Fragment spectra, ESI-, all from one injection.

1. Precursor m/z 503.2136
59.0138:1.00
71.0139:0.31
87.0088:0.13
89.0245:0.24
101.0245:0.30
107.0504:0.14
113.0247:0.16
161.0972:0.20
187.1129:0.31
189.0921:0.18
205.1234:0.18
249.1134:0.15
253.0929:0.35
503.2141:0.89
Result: Composition C23H35O12-; not identified further. Energy setting: 27.5.
Assigned peaks: 59.0138 = C2H3O2-; 71.0139 = C3H3O2-; 87.0088 = C3H3O3-; 89.0245 = C3H5O3-; 101.0245 = C4H5O3-; 107.0504 = C7H7O-; 113.0247 = C5H5O3-; 161.0972 = C11H13O-; 187.1129 = C13H15O-; 189.0921 = C12H13O2-; 205.1234 = C13H17O2-; 249.1134 = C14H17O4-; 253.0929 = C9H17O8-; 503.2141 = precursor

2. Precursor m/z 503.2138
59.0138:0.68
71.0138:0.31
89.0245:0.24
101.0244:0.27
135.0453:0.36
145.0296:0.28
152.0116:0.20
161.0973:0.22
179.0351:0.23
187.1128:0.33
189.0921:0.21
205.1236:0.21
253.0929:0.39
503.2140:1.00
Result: Composition C23H35O12-; not identified further. Energy setting: 27.5.
Assigned peaks: 59.0138 = C2H3O2-; 71.0138 = C3H3O2-; 89.0245 = C3H5O3-; 101.0244 = C4H5O3-; 135.0453 = C8H7O2-; 145.0296 = C9H5O2-; 152.0116 = C7H4O4-•; 161.0973 = C11H13O-; 179.0351 = C9H7O4-; 187.1128 = C13H15O-; 189.0921 = C12H13O2-; 205.1236 = C13H17O2-; 253.0929 = C9H17O8-; 503.2140 = precursor

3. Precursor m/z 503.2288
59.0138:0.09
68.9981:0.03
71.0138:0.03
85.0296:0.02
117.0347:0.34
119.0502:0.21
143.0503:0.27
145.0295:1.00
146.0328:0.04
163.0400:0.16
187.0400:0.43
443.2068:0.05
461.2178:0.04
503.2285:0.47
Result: Likely formula C27H36O9 ([M-H]-, ion C27H35O9-). Energy setting: 27.5.
Assigned peaks: 59.0138 = C2H3O2-; 117.0347 = C8H5O-; 119.0502 = C8H7O-; 143.0503 = C10H7O-; 145.0295 = C9H5O2-; 163.0400 = C9H7O3-; 187.0400 = C11H7O3-; 503.2285 = precursor

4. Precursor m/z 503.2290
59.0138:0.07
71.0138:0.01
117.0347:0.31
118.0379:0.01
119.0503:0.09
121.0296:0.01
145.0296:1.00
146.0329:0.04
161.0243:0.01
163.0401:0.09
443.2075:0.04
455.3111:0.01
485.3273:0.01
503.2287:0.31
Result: Likely formula C27H36O9 ([M-H]-, ion C27H35O9-). Energy setting: 27.5.
Assigned peaks: 59.0138 = C2H3O2-; 117.0347 = C8H5O-; 119.0503 = C8H7O-; 145.0296 = C9H5O2-; 163.0401 = C9H7O3-; 443.2075 = C25H31O7- (loss of C2H4O2); 503.2287 = precursor

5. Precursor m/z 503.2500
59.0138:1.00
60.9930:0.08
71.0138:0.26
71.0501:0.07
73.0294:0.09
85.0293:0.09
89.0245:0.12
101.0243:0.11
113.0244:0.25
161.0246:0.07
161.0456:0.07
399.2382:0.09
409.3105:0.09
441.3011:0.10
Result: Composition C24H39O11-; not identified further. Energy setting: 27.5.
Assigned peaks: 59.0138 = C2H3O2-; 60.9930 = CHO3-; 71.0138 = C3H3O2-; 71.0501 = C4H7O-; 73.0294 = C3H5O2-; 85.0293 = C4H5O2-; 89.0245 = C3H5O3-; 101.0243 = C4H5O3-; 113.0244 = C5H5O3-; 161.0246 = C9H5O3-; 161.0456 = C6H9O5-

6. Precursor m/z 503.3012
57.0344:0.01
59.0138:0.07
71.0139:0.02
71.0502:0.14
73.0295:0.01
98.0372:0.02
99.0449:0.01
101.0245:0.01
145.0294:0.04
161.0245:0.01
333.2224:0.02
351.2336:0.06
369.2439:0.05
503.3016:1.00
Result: Likely formula C29H44O7 ([M-H]-, ion C29H43O7-). Energy setting: 27.5.
Assigned peaks: 57.0344 = C3H5O-; 59.0138 = C2H3O2-; 71.0139 = C3H3O2-; 71.0502 = C4H7O-; 73.0295 = C3H5O2-; 99.0449 = C5H7O2-; 101.0245 = C4H5O3-; 145.0294 = C9H5O2-; 161.0245 = C9H5O3-; 351.2336 = C24H31O2-; 369.2439 = C24H33O3-; 503.3016 = precursor

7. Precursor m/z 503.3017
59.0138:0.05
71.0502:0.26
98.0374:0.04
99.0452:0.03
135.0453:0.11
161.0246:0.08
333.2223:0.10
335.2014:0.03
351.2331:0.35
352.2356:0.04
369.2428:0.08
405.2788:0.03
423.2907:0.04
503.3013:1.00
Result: Likely formula C29H44O7 ([M-H]-, ion C29H43O7-). Energy setting: 27.5.
Assigned peaks: 59.0138 = C2H3O2-; 71.0502 = C4H7O-; 99.0452 = C5H7O2-; 135.0453 = C8H7O2-; 161.0246 = C9H5O3-; 351.2331 = C24H31O2-; 423.2907 = C28H39O3- (loss of CH4O4); 503.3013 = precursor

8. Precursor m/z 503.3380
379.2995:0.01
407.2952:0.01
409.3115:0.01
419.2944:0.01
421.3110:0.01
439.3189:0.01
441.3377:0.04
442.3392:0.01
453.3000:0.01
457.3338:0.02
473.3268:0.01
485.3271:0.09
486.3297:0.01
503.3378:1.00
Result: Level 3: C30H48O6 | [M-H]- | Myrianthic acid or isomer | C1C=C2C3C(C(=O)O)(CCC(C)C3(C)O)CCC2(C)C2(C)CCC3C(C)(CO)C(O)C(O)CC3(C)C12 Ambiguous: Arjungenin (CC1(C)CCC2(C(=O)O)CCC3(C)C(=CCC4C5(C)CC(O)C(O)C(C)(CO)C5CCC43C)C2C1O) fits too. Energy setting: 27.5.
Assigned peaks: 409.3115 = C28H41O2- (loss of C2H6O4); 421.3110 = C29H41O2- (loss of CH6O4); 441.3377 = C29H45O3- (loss of CH2O3); 457.3338 = C29H45O4- (loss of CH2O2); 485.3271 = C30H45O5- (loss of H2O); 503.3378 = precursor

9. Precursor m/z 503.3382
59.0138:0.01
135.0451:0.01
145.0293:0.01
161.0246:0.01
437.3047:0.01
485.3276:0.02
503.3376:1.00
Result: Composition C30H47O6-; not identified further. Energy setting: 27.5.
Assigned peaks: 59.0138 = C2H3O2-; 135.0451 = C8H7O2-; 145.0293 = C9H5O2-; 161.0246 = C9H5O3-; 485.3276 = C30H45O5- (loss of H2O); 503.3376 = precursor

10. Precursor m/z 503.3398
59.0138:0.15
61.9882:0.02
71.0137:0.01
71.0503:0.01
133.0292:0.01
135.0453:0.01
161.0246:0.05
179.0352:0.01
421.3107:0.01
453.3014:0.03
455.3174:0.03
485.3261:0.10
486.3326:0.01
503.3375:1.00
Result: Composition C30H47O6-; not identified further. Class: Prenol lipids. Energy setting: 27.5.
Assigned peaks: 59.0138 = C2H3O2-; 71.0137 = C3H3O2-; 71.0503 = C4H7O-; 133.0292 = C8H5O2-; 135.0453 = C8H7O2-; 161.0246 = C9H5O3-; 179.0352 = C9H7O4-; 453.3014 = C29H41O4- (loss of CH6O2); 455.3174 = C29H43O4- (loss of CH4O2); 503.3375 = precursor

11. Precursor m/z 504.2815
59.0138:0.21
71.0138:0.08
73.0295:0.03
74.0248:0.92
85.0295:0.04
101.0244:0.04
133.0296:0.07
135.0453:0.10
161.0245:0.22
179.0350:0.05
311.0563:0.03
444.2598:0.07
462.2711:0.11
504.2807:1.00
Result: Likely formula C24H43NO10 ([M-H]-, ion C24H42NO10-). Energy setting: 27.5.
Assigned peaks: 59.0138 = C2H3O2-; 71.0138 = C3H3O2-; 74.0248 = C2H4NO2-; 85.0295 = C4H5O2-; 101.0244 = C4H5O3-; 133.0296 = C8H5O2-; 135.0453 = C8H7O2-; 161.0245 = C9H5O3-; 179.0350 = C9H7O4-; 462.2711 = C22H40NO9- (loss of C2H2O); 504.2807 = precursor

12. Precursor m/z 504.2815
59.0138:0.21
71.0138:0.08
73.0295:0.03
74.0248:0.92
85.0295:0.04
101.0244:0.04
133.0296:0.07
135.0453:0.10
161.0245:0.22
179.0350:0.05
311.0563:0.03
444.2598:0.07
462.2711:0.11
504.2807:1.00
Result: Likely formula C24H43NO10 ([M-H]-, ion C24H42NO10-). Energy setting: 27.5.
Assigned peaks: 59.0138 = C2H3O2-; 71.0138 = C3H3O2-; 74.0248 = C2H4NO2-; 85.0295 = C4H5O2-; 101.0244 = C4H5O3-; 133.0296 = C8H5O2-; 135.0453 = C8H7O2-; 161.0245 = C9H5O3-; 179.0350 = C9H7O4-; 462.2711 = C22H40NO9- (loss of C2H2O); 504.2807 = precursor

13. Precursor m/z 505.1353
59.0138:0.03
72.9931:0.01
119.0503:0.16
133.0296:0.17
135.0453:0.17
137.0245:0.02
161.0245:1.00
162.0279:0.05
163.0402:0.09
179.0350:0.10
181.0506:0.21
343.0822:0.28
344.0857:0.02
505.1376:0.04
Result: Likely formula C24H26O12 ([M-H]-, ion C24H25O12-). Energy setting: 27.5.
Assigned peaks: 119.0503 = C8H7O-; 133.0296 = C8H5O2-; 135.0453 = C8H7O2-; 161.0245 = C9H5O3-; 163.0402 = C9H7O3-; 179.0350 = C9H7O4-; 181.0506 = C9H9O4-; 343.0822 = C18H15O7-; 505.1376 = precursor

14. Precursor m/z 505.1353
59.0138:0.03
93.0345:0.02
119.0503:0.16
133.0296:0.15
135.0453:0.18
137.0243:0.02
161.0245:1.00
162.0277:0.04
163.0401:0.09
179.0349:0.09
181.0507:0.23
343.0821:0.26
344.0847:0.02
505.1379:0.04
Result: Likely formula C24H26O12 ([M-H]-, ion C24H25O12-). Energy setting: 27.5.
Assigned peaks: 119.0503 = C8H7O-; 133.0296 = C8H5O2-; 135.0453 = C8H7O2-; 161.0245 = C9H5O3-; 163.0401 = C9H7O3-; 179.0349 = C9H7O4-; 181.0507 = C9H9O4-; 505.1379 = precursor

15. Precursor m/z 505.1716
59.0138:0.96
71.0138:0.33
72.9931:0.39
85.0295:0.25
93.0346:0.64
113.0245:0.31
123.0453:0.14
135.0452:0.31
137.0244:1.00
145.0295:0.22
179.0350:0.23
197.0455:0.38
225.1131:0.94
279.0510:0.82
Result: Composition C25H29O11-; not identified further. Energy setting: 27.5.
Assigned peaks: 59.0138 = C2H3O2-; 71.0138 = C3H3O2-; 72.9931 = C2HO3-; 85.0295 = C4H5O2-; 93.0346 = C6H5O-; 113.0245 = C5H5O3-; 123.0453 = C7H7O2-; 135.0452 = C8H7O2-; 137.0244 = C7H5O3-; 145.0295 = C9H5O2-; 179.0350 = C9H7O4-; 197.0455 = C9H9O5-; 225.1131 = C12H17O4-; 279.0510 = C13H11O7-

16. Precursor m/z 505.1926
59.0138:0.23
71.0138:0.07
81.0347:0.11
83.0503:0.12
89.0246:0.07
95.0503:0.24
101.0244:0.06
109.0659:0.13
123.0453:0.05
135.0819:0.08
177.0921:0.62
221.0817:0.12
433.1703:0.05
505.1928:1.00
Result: Composition C22H33O13-; not identified further. Energy setting: 27.5.
Assigned peaks: 59.0138 = C2H3O2-; 71.0138 = C3H3O2-; 81.0347 = C5H5O-; 83.0503 = C5H7O-; 89.0246 = C3H5O3-; 95.0503 = C6H7O-; 101.0244 = C4H5O3-; 109.0659 = C7H9O-; 123.0453 = C7H7O2-; 135.0819 = C9H11O-; 177.0921 = C11H13O2-; 221.0817 = C12H13O4-; 505.1928 = precursor

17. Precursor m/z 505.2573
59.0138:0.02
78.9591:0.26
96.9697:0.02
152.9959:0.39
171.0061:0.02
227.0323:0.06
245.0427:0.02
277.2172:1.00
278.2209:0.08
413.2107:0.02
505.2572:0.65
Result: lysophosphatidylglycerol; LPG 18:3; C24H43O9P; [M-H]-. The chain is known only by its carbons and double bonds. Energy setting: 27.5.
Assigned peaks: 78.9591 = O3P-; 152.9959 = C3H6O5P-; 227.0323 = C6H12O7P-; 277.2172 = C18H29O2-; 505.2572 = precursor

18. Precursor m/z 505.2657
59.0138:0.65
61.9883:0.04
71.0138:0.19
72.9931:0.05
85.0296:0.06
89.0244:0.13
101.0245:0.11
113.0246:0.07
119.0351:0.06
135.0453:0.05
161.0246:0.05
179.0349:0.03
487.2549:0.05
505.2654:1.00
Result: Composition C24H41O11-; not identified further. Energy setting: 27.5.
Assigned peaks: 59.0138 = C2H3O2-; 71.0138 = C3H3O2-; 72.9931 = C2HO3-; 85.0296 = C4H5O2-; 89.0244 = C3H5O3-; 101.0245 = C4H5O3-; 113.0246 = C5H5O3-; 119.0351 = C4H7O4-; 135.0453 = C8H7O2-; 161.0246 = C9H5O3-; 179.0349 = C9H7O4-; 487.2549 = C24H39O10- (loss of H2O); 505.2654 = precursor

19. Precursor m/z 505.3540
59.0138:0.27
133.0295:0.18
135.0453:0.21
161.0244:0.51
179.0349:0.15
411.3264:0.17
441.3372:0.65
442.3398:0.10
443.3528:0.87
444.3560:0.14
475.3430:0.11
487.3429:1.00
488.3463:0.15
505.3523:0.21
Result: Composition C30H49O6-; not identified further. Energy setting: 27.5.
Assigned peaks: 59.0138 = C2H3O2-; 133.0295 = C8H5O2-; 135.0453 = C8H7O2-; 161.0244 = C9H5O3-; 179.0349 = C9H7O4-; 441.3372 = C29H45O3- (loss of CH2O2 + H2O); 443.3528 = C29H47O3- (loss of CH2O3); 475.3430 = C29H47O5- (loss of CH2O); 487.3429 = C30H47O5- (loss of H2O); 505.3523 = precursor

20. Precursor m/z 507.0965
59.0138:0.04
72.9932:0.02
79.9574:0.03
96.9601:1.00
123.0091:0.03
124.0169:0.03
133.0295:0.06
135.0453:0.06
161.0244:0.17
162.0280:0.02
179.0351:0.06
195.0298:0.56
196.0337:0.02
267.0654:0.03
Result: No annotation. Energy setting: 27.5.

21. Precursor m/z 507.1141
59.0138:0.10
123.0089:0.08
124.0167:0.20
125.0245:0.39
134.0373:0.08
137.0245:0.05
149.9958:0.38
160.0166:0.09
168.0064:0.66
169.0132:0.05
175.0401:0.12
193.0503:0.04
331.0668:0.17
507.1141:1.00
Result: Likely formula C23H24O13 ([M-H]-, ion C23H23O13-). Energy setting: 27.5.
Assigned peaks: 59.0138 = C2H3O2-; 124.0167 = C6H4O3-•; 125.0245 = C6H5O3-; 134.0373 = C8H6O2-•; 137.0245 = C7H5O3-; 168.0064 = C7H4O5-•; 175.0401 = C10H7O3-; 193.0503 = C10H9O4-; 507.1141 = precursor

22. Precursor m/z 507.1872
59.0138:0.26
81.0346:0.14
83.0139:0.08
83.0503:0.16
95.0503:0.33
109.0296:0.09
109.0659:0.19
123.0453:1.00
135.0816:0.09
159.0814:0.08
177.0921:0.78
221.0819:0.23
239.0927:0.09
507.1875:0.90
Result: Likely formula C25H32O11 ([M-H]-, ion C25H31O11-). Energy setting: 27.5.
Assigned peaks: 59.0138 = C2H3O2-; 81.0346 = C5H5O-; 83.0139 = C4H3O2-; 83.0503 = C5H7O-; 95.0503 = C6H7O-; 109.0296 = C6H5O2-; 109.0659 = C7H9O-; 123.0453 = C7H7O2-; 135.0816 = C9H11O-; 159.0814 = C11H11O-; 177.0921 = C11H13O2-; 221.0819 = C12H13O4-; 239.0927 = C12H15O5-; 507.1875 = precursor

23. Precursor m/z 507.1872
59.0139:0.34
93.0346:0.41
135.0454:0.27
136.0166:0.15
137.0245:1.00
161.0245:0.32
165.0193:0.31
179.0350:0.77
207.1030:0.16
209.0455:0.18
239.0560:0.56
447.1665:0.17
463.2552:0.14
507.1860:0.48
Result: Composition C25H31O11-; not identified further. Energy setting: 27.5.
Assigned peaks: 59.0139 = C2H3O2-; 93.0346 = C6H5O-; 135.0454 = C8H7O2-; 136.0166 = C7H4O3-•; 137.0245 = C7H5O3-; 161.0245 = C9H5O3-; 165.0193 = C8H5O4-; 179.0350 = C9H7O4-; 207.1030 = C12H15O3-; 209.0455 = C10H9O5-; 239.0560 = C11H11O6-; 447.1665 = C23H27O9- (loss of C2H4O2); 507.1860 = precursor

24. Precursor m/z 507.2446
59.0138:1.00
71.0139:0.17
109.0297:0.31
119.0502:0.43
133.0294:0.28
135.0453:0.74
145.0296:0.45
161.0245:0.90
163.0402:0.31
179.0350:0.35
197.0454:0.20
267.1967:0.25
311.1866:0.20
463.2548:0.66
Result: Tentative composition C23H39O12-. Energy setting: 27.5.
Assigned peaks: 59.0138 = C2H3O2-; 71.0139 = C3H3O2-; 109.0297 = C6H5O2-; 119.0502 = C8H7O-; 133.0294 = C8H5O2-; 135.0453 = C8H7O2-; 145.0296 = C9H5O2-; 161.0245 = C9H5O3-; 163.0402 = C9H7O3-; 179.0350 = C9H7O4-; 197.0454 = C9H9O5-; 267.1967 = C16H27O3-; 311.1866 = C17H27O5-; 463.2548 = C22H39O10- (loss of CO2)

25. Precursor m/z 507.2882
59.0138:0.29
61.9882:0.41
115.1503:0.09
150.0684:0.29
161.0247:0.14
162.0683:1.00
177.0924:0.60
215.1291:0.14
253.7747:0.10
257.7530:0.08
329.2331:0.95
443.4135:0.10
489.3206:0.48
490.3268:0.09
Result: Not annotated. Energy setting: 27.5.

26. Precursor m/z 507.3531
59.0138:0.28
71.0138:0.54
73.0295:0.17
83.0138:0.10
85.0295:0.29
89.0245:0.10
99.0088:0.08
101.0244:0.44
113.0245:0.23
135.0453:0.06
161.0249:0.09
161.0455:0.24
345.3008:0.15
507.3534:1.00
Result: Composition C26H51O9-; not identified further. Energy setting: 27.5.
Assigned peaks: 59.0138 = C2H3O2-; 71.0138 = C3H3O2-; 73.0295 = C3H5O2-; 83.0138 = C4H3O2-; 85.0295 = C4H5O2-; 89.0245 = C3H5O3-; 99.0088 = C4H3O3-; 101.0244 = C4H5O3-; 113.0245 = C5H5O3-; 135.0453 = C8H7O2-; 161.0249 = C9H5O3-; 161.0455 = C6H9O5-; 507.3534 = precursor

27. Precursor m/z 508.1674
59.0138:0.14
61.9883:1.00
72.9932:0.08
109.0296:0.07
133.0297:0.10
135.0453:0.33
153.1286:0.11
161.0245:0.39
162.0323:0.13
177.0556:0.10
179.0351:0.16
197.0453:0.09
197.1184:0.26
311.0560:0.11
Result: Formula only (level 4): ion C20H30NO14-; adduct uncertain. Energy setting: 27.5.
Assigned peaks: 59.0138 = C2H3O2-; 72.9932 = C2HO3-; 109.0296 = C6H5O2-; 133.0297 = C8H5O2-; 135.0453 = C8H7O2-; 153.1286 = C10H17O-; 161.0245 = C9H5O3-; 162.0323 = C9H6O3-•; 177.0556 = C10H9O3-; 179.0351 = C9H7O4-; 197.0453 = C9H9O5-; 197.1184 = C11H17O3-

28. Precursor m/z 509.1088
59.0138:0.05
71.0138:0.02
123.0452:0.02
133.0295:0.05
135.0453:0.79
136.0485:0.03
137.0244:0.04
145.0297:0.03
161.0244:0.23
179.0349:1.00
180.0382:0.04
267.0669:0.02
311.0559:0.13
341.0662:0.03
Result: Tentative composition C26H21O11-. Energy setting: 27.5.
Assigned peaks: 59.0138 = C2H3O2-; 133.0295 = C8H5O2-; 135.0453 = C8H7O2-; 137.0244 = C7H5O3-; 161.0244 = C9H5O3-; 179.0349 = C9H7O4-; 311.0559 = C17H11O6-

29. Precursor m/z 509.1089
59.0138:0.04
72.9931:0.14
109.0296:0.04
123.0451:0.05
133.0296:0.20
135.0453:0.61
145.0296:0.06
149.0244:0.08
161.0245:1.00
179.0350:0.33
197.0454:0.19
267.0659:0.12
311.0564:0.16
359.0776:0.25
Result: Likely formula C26H22O11 ([M-H]-, ion C26H21O11-). Energy setting: 27.5.
Assigned peaks: 59.0138 = C2H3O2-; 72.9931 = C2HO3-; 123.0451 = C7H7O2-; 133.0296 = C8H5O2-; 135.0453 = C8H7O2-; 145.0296 = C9H5O2-; 149.0244 = C8H5O3-; 161.0245 = C9H5O3-; 179.0350 = C9H7O4-; 197.0454 = C9H9O5-; 311.0564 = C17H11O6-; 359.0776 = C18H15O8-

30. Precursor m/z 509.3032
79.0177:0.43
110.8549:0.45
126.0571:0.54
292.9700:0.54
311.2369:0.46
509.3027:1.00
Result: Unassigned. Energy setting: 27.5.

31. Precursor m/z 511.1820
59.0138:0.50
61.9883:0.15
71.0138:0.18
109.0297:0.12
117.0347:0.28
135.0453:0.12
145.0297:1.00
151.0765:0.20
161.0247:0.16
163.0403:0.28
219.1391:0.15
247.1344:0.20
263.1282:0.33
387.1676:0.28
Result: Composition C24H31O12-; not identified further. Energy setting: 27.5.
Assigned peaks: 59.0138 = C2H3O2-; 71.0138 = C3H3O2-; 109.0297 = C6H5O2-; 117.0347 = C8H5O-; 135.0453 = C8H7O2-; 145.0297 = C9H5O2-; 151.0765 = C9H11O2-; 161.0247 = C9H5O3-; 163.0403 = C9H7O3-; 219.1391 = C14H19O2-; 247.1344 = C15H19O3-; 387.1676 = C18H27O9-

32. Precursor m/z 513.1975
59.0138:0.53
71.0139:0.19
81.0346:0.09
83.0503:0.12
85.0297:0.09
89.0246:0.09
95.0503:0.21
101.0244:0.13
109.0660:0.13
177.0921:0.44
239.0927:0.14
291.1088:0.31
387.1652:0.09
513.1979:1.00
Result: Likely formula C24H34O12 ([M-H]-, ion C24H33O12-). Energy setting: 27.5.
Assigned peaks: 59.0138 = C2H3O2-; 71.0139 = C3H3O2-; 81.0346 = C5H5O-; 83.0503 = C5H7O-; 85.0297 = C4H5O2-; 89.0246 = C3H5O3-; 95.0503 = C6H7O-; 101.0244 = C4H5O3-; 109.0660 = C7H9O-; 177.0921 = C11H13O2-; 239.0927 = C12H15O5-; 291.1088 = C12H19O8-; 513.1979 = precursor

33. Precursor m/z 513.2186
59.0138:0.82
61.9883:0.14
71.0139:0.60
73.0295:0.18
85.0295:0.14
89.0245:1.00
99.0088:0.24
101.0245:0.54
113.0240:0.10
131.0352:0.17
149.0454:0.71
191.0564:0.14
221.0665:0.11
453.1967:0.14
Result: Composition C21H37O14-; not identified further. Class: Fatty Acyls. Energy setting: 27.5.
Assigned peaks: 59.0138 = C2H3O2-; 71.0139 = C3H3O2-; 73.0295 = C3H5O2-; 85.0295 = C4H5O2-; 89.0245 = C3H5O3-; 99.0088 = C4H3O3-; 101.0245 = C4H5O3-; 113.0240 = C5H5O3-; 131.0352 = C5H7O4-; 149.0454 = C5H9O5-; 191.0564 = C7H11O6-; 221.0665 = C8H13O7-

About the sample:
Source given for the study: Perilla frutescens
MS platform: Q Exactive
Project: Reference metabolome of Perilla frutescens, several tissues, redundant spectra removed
